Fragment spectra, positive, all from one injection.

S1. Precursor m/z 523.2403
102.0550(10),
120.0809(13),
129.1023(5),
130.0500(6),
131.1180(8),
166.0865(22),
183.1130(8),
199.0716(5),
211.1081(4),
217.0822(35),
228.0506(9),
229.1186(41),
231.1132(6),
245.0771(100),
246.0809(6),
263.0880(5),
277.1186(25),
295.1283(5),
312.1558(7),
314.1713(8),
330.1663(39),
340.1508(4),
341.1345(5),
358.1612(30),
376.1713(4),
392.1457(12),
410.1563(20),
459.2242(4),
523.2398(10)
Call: C24H35N4O9+; most likely C24H34N4O9 as [M+H]+. No structure assigned. Estimated probability 1.00. Retention 2.4 min.
Annotated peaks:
523.2398 = C24H35N4O9+ precursor
459.2242 = C23H31N4O6+ loss of CH2O2 + H2O
410.1563 = C18H24N3O8+ loss of C6H11NO
392.1457 = C18H22N3O7+ loss of C6H13NO2
376.1713 = C15H26N3O8+ loss of C9H9NO
358.1612 = C15H24N3O7+ loss of C9H11NO2
341.1345 = C15H21N2O7+ loss of C9H14N2O2
340.1508 = C15H22N3O6+ loss of C9H13NO3
330.1663 = C14H24N3O6+ loss of C10H11NO3
314.1713 = C14H24N3O5+
312.1558 = C14H22N3O5+
295.1283 = C14H19N2O5+
277.1186 = C14H17N2O4+
263.0880 = C9H15N2O7+
245.0771 = C9H13N2O6+
231.1132 = C13H15N2O2+
229.1186 = C10H17N2O4+
228.0506 = C9H10NO6+
217.0822 = C8H13N2O5+
211.1081 = C10H15N2O3+
199.0716 = C8H11N2O4+
183.1130 = C9H15N2O2+
166.0865 = C9H12NO2+
131.1180 = C6H15N2O+
130.0500 = C5H8NO3+
102.0550 = C4H8NO2+

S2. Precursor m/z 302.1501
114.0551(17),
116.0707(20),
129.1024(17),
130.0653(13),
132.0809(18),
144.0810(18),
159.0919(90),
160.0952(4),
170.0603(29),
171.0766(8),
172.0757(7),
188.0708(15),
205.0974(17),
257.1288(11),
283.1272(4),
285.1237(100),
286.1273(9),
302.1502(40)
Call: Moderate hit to trp-pro, NC(Cc1c[nH]c2ccccc12)C(=O)N1CCCC1C(=O)O; C16H19N3O3 as [M+H]+. The formula is firmer than the structure. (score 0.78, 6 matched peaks). Retention 2.4 min.
Annotated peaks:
302.1502 = C16H20N3O3+ precursor
285.1237 = C16H17N2O3+ loss of NH3
257.1288 = C15H17N2O2+ loss of CH3NO
170.0603 = C11H8NO+ loss of C5H12N2O2
159.0919 = C10H11N2+ loss of C6H9NO3
144.0810 = C10H10N+ loss of C6H10N2O3
132.0809 = C9H10N+ loss of C7H10N2O3

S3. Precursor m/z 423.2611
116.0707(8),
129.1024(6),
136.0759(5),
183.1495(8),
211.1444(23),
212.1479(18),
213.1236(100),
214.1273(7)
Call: C21H35N4O5+; most likely C21H34N4O5 as [M+H]+. No structure assigned. Likely class: Polypeptides. Estimated probability 0.96. Retention 2.4 min.
Annotated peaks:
213.1236 = C10H17N2O3+
211.1444 = C11H19N2O2+
183.1495 = C10H19N2O+
136.0759 = C8H10NO+
116.0707 = C5H10NO2+

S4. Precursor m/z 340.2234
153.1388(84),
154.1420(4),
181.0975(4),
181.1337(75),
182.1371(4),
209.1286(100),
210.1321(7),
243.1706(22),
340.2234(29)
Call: C17H30N3O4+; most likely C17H29N3O4 as [M+H]+. No structure assigned. Estimated probability 0.98. Retention 2.4 min.
Annotated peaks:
340.2234 = C17H30N3O4+ precursor
243.1706 = C12H23N2O3+ loss of C5H7NO
209.1286 = C11H17N2O2+ loss of C6H13NO2
181.1337 = C10H17N2O+ loss of C7H13NO3
181.0975 = C9H13N2O2+ loss of C8H17NO2
153.1388 = C9H17N2+ loss of C8H13NO4

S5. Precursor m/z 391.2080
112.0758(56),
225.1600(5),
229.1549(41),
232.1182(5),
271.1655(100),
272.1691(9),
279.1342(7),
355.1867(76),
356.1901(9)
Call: C17H31N2O8+; most likely C17H30N2O8 as [M+H]+. No structure assigned. Estimated probability 0.93. Retention 2.4 min.
Annotated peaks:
355.1867 = C17H27N2O6+ loss of 2 H2O
279.1342 = C14H19N2O4+ loss of C3H12O4
271.1655 = C13H23N2O4+ loss of C4H8O4
232.1182 = C10H18NO5+ loss of C7H13NO3
229.1549 = C11H21N2O3+ loss of C6H10O5
225.1600 = C12H21N2O2+ loss of C5H10O6
112.0758 = C6H10NO+

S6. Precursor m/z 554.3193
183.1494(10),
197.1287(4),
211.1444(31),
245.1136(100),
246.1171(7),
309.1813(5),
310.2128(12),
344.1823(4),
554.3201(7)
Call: C26H44N5O8+; most likely C26H43N5O8 as [M+H]+. No structure assigned. Estimated probability 0.97. Retention 2.4 min.
Annotated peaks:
554.3201 = C26H44N5O8+ precursor
344.1823 = C15H26N3O6+
310.2128 = C16H28N3O3+
309.1813 = C16H25N2O4+
245.1136 = C10H17N2O5+
211.1444 = C11H19N2O2+
197.1287 = C10H17N2O2+
183.1494 = C10H19N2O+
Possible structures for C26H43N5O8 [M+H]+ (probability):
CC(C)CC(N)C(=O)N1CCCC1C(=O)NC(C(=O)N1CCCC1C(=O)NC(CCC(=O)O)C(=O)O)C(C)C (in silico): 0.09
CCC(C)C(N)C(=O)N1CCCC1C(=O)NC(C(=O)N1CCCC1C(=O)NC(CCC(=O)O)C(=O)O)C(C)C (in silico): 0.03
not listed: 0.88

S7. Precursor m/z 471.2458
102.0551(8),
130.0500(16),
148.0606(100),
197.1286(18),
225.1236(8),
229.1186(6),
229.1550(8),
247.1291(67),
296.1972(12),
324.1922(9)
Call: C21H35N4O8+; most likely C21H34N4O8 as [M+H]+. No structure assigned. Estimated probability 0.97. Retention 2.4 min.
Annotated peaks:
324.1922 = C16H26N3O4+ loss of C5H9NO4
296.1972 = C15H26N3O3+ loss of C6H9NO5
247.1291 = C10H19N2O5+
229.1550 = C11H21N2O3+
229.1186 = C10H17N2O4+
225.1236 = C11H17N2O3+
197.1286 = C10H17N2O2+
148.0606 = C5H10NO4+
130.0500 = C5H8NO3+
102.0551 = C4H8NO2+

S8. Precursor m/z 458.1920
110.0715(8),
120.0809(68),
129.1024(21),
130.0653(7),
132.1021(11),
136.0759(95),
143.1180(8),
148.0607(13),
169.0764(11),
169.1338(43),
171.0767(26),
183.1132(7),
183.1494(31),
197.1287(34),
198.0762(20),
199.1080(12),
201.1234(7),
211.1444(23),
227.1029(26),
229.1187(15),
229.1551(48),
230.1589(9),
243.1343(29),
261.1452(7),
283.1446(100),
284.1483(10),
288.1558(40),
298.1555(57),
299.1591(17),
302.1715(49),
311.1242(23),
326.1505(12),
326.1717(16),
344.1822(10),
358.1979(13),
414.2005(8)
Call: C23H28N3O7+; most likely C23H27N3O7 as [M+H]+. No structure assigned. Estimated probability 0.96. Retention 2.5 min.
Annotated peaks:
326.1717 = C15H24N3O5+ loss of C8H4O2
326.1505 = C18H20N3O3+ loss of C5H8O4
311.1242 = C14H19N2O6+ loss of C9H9NO
298.1555 = C17H20N3O2+ loss of C6H8O5
288.1558 = C12H22N3O5+ loss of C11H6O2
283.1446 = C17H19N2O2+ loss of C6H9NO5
261.1452 = C11H21N2O5+ loss of C12H7NO2
243.1343 = C11H19N2O4+
229.1551 = C11H21N2O3+
229.1187 = C10H17N2O4+
227.1029 = C10H15N2O4+
211.1444 = C11H19N2O2+
201.1234 = C9H17N2O3+
199.1080 = C9H15N2O3+
198.0762 = C9H12NO4+
197.1287 = C10H17N2O2+
183.1494 = C10H19N2O+
183.1132 = C9H15N2O2+
171.0767 = C7H11N2O3+
169.1338 = C9H17N2O+
169.0764 = C11H9N2+
148.0607 = C5H10NO4+
143.1180 = C7H15N2O+
136.0759 = C8H10NO+
132.1021 = C6H14NO2+
130.0653 = C9H8N+
110.0715 = C5H8N3+
Possible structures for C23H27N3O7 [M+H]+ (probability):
Phe-Tyr-Glu, NC(Cc1ccccc1)C(=O)NC(Cc1ccc(O)cc1)C(=O)NC(CCC(=O)O)C(=O)O: 0.44
Tyr-Phe-Glu, NC(Cc1ccc(O)cc1)C(=O)NC(Cc1ccccc1)C(=O)NC(CCC(=O)O)C(=O)O: 0.05
not listed: 0.51

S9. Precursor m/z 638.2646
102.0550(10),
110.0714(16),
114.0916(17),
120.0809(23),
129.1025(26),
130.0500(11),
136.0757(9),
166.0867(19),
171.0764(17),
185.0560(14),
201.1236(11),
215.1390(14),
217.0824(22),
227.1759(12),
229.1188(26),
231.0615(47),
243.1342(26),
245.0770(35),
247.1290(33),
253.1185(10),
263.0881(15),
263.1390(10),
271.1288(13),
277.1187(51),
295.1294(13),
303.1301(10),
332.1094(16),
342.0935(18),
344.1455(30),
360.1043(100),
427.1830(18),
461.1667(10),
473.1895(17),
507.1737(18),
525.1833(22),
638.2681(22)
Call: C28H40N5O12+; most likely C28H39N5O12 as [M+H]+. No structure assigned. Estimated probability 0.96. Retention 2.5 min.
Annotated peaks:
638.2681 = C28H40N5O12+ precursor
525.1833 = C22H29N4O11+ loss of C6H11NO
507.1737 = C22H27N4O10+ loss of C6H13NO2
473.1895 = C19H29N4O10+ loss of C9H11NO2
360.1043 = C13H18N3O9+
344.1455 = C14H22N3O7+
342.0935 = C13H16N3O8+
332.1094 = C12H18N3O8+
295.1294 = C14H19N2O5+
277.1187 = C14H17N2O4+
271.1288 = C12H19N2O5+
263.1390 = C14H19N2O3+
263.0881 = C9H15N2O7+
253.1185 = C12H17N2O4+
247.1290 = C10H19N2O5+
245.0770 = C9H13N2O6+
243.1342 = C11H19N2O4+
231.0615 = C8H11N2O6+
229.1188 = C10H17N2O4+
227.1759 = C12H23N2O2+
217.0824 = C8H13N2O5+
215.1390 = C10H19N2O3+
201.1236 = C9H17N2O3+
185.0560 = C7H9N2O4+
171.0764 = C7H11N2O3+
166.0867 = C9H12NO2+
136.0757 = C8H10NO+
130.0500 = C5H8NO3+
114.0916 = C6H12NO+
110.0714 = C5H8N3+
102.0550 = C4H8NO2+

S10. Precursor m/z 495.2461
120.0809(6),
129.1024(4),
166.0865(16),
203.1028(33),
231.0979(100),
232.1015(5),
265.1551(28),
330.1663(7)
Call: C23H35N4O8+; most likely C23H34N4O8 as [M+H]+. No structure assigned. Estimated probability 1.00. Retention 2.5 min.
Annotated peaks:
330.1663 = C14H24N3O6+ loss of C9H11NO2
265.1551 = C14H21N2O3+
231.0979 = C9H15N2O5+
203.1028 = C8H15N2O4+
166.0865 = C9H12NO2+
Possible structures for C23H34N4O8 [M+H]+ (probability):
CC(C)C(NC(=O)C(CCC(=O)O)NC(=O)C(N)C(C)O)C(=O)NC(Cc1ccccc1)C(=O)O (in silico): 0.17
not listed: 0.83

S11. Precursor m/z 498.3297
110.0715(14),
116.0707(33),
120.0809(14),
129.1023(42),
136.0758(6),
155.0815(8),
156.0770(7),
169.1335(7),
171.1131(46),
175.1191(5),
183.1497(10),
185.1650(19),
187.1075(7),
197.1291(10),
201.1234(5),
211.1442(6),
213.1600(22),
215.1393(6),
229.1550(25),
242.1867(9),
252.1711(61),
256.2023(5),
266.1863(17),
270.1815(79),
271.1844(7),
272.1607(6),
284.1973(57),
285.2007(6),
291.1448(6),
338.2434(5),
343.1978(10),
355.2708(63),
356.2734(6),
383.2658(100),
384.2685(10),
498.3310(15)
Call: C24H44N5O6+; most likely C24H43N5O6 as [M+H]+. No structure assigned. Estimated probability 0.99. Retention 2.5 min.
Annotated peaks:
498.3310 = C24H44N5O6+ precursor
383.2658 = C19H35N4O4+ loss of C5H9NO2
355.2708 = C18H35N4O3+ loss of C6H9NO3
343.1978 = C15H27N4O5+ loss of C9H17NO
338.2434 = C18H32N3O3+ loss of C6H12N2O3
284.1973 = C14H26N3O3+
272.1607 = C12H22N3O4+
270.1815 = C13H24N3O3+
266.1863 = C14H24N3O2+
256.2023 = C13H26N3O2+
252.1711 = C13H22N3O2+
242.1867 = C12H24N3O2+
229.1550 = C11H21N2O3+
215.1393 = C10H19N2O3+
213.1600 = C11H21N2O2+
211.1442 = C11H19N2O2+
201.1234 = C9H17N2O3+
197.1291 = C10H17N2O2+
187.1075 = C8H15N2O3+
185.1650 = C10H21N2O+
183.1497 = C10H19N2O+
175.1191 = C6H15N4O2+
171.1131 = C8H15N2O2+
169.1335 = C9H17N2O+
156.0770 = C6H10N3O2+
155.0815 = C7H11N2O2+
136.0758 = C8H10NO+
116.0707 = C5H10NO2+
110.0715 = C5H8N3+

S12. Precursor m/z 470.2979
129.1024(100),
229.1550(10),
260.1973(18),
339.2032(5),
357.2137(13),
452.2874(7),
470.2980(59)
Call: The ion is C22H40N5O6+. Estimated probability 0.91. Retention 2.5 min.
Annotated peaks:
470.2980 = C22H40N5O6+ precursor
452.2874 = C22H38N5O5+ loss of H2O
357.2137 = C16H29N4O5+ loss of C6H11NO
339.2032 = C16H27N4O4+ loss of C6H13NO2
260.1973 = C12H26N3O3+
229.1550 = C11H21N2O3+

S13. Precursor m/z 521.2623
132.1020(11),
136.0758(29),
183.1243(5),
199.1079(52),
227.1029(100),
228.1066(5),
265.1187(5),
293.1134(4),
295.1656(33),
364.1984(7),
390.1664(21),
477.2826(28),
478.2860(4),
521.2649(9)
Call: C25H37N4O8+; most likely C25H36N4O8 as [M+H]+. No structure assigned. Estimated probability 0.98. Retention 2.6 min.
Annotated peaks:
521.2649 = C25H37N4O8+ precursor
390.1664 = C19H24N3O6+ loss of C6H13NO2
364.1984 = C16H30NO8+ loss of C9H7N3
295.1656 = C15H23N2O4+
293.1134 = C14H17N2O5+
265.1187 = C13H17N2O4+
227.1029 = C10H15N2O4+
199.1079 = C9H15N2O3+
183.1243 = C8H15N4O+
136.0758 = C8H10NO+
132.1020 = C6H14NO2+

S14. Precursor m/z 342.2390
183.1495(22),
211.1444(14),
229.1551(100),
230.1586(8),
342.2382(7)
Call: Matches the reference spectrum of diprotin A. Formula C17H31N3O4, ion [M+H]+, structure CCC(C)C(N)C(=O)N1CCCC1C(=O)NC(C(=O)O)C(C)CC. A positional isomer or stereoisomer could give the same spectrum. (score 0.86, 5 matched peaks). Retention 2.6 min.
Annotated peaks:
342.2382 = C17H32N3O4+ precursor
229.1551 = C11H21N2O3+ loss of C6H11NO
211.1444 = C11H19N2O2+ loss of C6H13NO2
183.1495 = C10H19N2O+ loss of C7H13NO3

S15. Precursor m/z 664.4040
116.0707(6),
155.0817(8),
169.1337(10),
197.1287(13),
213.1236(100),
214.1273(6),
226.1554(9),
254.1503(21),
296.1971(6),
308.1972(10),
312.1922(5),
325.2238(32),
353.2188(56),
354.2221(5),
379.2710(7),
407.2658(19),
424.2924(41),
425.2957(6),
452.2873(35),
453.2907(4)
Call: C32H54N7O8+; most likely C32H53N7O8 as [M+H]+. No structure assigned. Estimated probability 0.97. Retention 2.6 min.
Annotated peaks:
452.2873 = C22H38N5O5+
379.2710 = C20H35N4O3+
353.2188 = C17H29N4O4+
325.2238 = C16H29N4O3+
308.1972 = C16H26N3O3+
296.1971 = C15H26N3O3+
254.1503 = C12H20N3O3+
226.1554 = C11H20N3O2+
213.1236 = C10H17N2O3+
197.1287 = C10H17N2O2+
169.1337 = C9H17N2O+
155.0817 = C7H11N2O2+
116.0707 = C5H10NO2+

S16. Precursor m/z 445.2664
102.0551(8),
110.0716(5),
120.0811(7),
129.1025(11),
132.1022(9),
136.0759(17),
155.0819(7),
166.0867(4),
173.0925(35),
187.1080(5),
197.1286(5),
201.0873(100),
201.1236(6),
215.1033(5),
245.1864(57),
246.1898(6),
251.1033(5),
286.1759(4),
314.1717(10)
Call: C20H37N4O7+; most likely C20H36N4O7 as [M+H]+. No structure assigned. Estimated probability 0.98. Retention 2.6 min.
Annotated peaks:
314.1717 = C14H24N3O5+ loss of C6H13NO2
286.1759 = C13H24N3O4+ loss of C7H13NO3
245.1864 = C12H25N2O3+
215.1033 = C9H15N2O4+
201.1236 = C9H17N2O3+
201.0873 = C8H13N2O4+
197.1286 = C10H17N2O2+
187.1080 = C8H15N2O3+
173.0925 = C7H13N2O3+
166.0867 = C9H12NO2+
155.0819 = C7H11N2O2+
136.0759 = C8H10NO+
132.1022 = C6H14NO2+
110.0716 = C5H8N3+
102.0551 = C4H8NO2+

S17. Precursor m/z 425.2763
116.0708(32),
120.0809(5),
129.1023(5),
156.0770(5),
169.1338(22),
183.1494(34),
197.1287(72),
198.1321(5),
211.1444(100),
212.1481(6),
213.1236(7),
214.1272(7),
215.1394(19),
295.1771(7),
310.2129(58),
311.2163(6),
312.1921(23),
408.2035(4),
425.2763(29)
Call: C21H37N4O5+; most likely C21H36N4O5 as [M+H]+. No structure assigned. Estimated probability 0.97. Retention 2.6 min.
Annotated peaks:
425.2763 = C21H37N4O5+ precursor
312.1921 = C15H26N3O4+ loss of C6H11NO
310.2129 = C16H28N3O3+ loss of C5H9NO2
295.1771 = C14H23N4O3+ loss of C7H14O2
215.1394 = C10H19N2O3+
213.1236 = C10H17N2O3+
211.1444 = C11H19N2O2+
197.1287 = C10H17N2O2+
183.1494 = C10H19N2O+
169.1338 = C9H17N2O+
156.0770 = C6H10N3O2+
116.0708 = C5H10NO2+
Possible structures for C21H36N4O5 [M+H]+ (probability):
CC(C)CC(N)C(=O)N1CCCC1C(=O)NC(C(=O)N1CCCC1C(=O)O)C(C)C (in silico): 0.14
CCC(C)C(N)C(=O)N1CCCC1C(=O)NC(C(=O)N1CCCC1C(=O)O)C(C)C (in silico): 0.04
not listed: 0.82

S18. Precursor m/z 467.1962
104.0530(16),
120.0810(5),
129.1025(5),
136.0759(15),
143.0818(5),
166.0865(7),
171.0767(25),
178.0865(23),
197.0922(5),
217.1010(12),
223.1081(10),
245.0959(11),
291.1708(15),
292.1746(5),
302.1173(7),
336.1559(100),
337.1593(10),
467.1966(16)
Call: C21H31N4O6S+; most likely C21H30N4O6S as [M+H]+. No structure assigned. Estimated probability 0.99. Retention 2.6 min.
Annotated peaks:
467.1966 = C21H31N4O6S+ precursor
336.1559 = C16H22N3O5+ loss of C5H9NOS
291.1708 = C16H23N2O3+ loss of C5H8N2O3S
223.1081 = C11H15N2O3+
197.0922 = C9H13N2O3+
178.0865 = C10H12NO2+
171.0767 = C7H11N2O3+
166.0865 = C9H12NO2+
143.0818 = C6H11N2O2+
136.0759 = C8H10NO+
104.0530 = C4H10NS+
Possible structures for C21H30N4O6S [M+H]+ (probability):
CSCCC(N)C(=O)N1CC(O)CC1C(=O)NCC(=O)NC(Cc1ccccc1)C(=O)O (in silico): 0.17
not listed: 0.83

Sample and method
Organism or sample type: Bacillus sp. OK838
Mass spectrometer: Q Exactive
Study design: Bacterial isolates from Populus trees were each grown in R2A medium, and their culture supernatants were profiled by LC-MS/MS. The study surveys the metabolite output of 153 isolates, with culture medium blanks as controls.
Run details: method: C18 reverse phase, positive mode, Q Exactive; medium: R2A; strain: Bacillus sp. OK838; material: culture supernatant; extract: methanol-water (1:1)
Study: Populus trees 153 microbial isolates
Keywords: Populus tree, Plant-microbiome
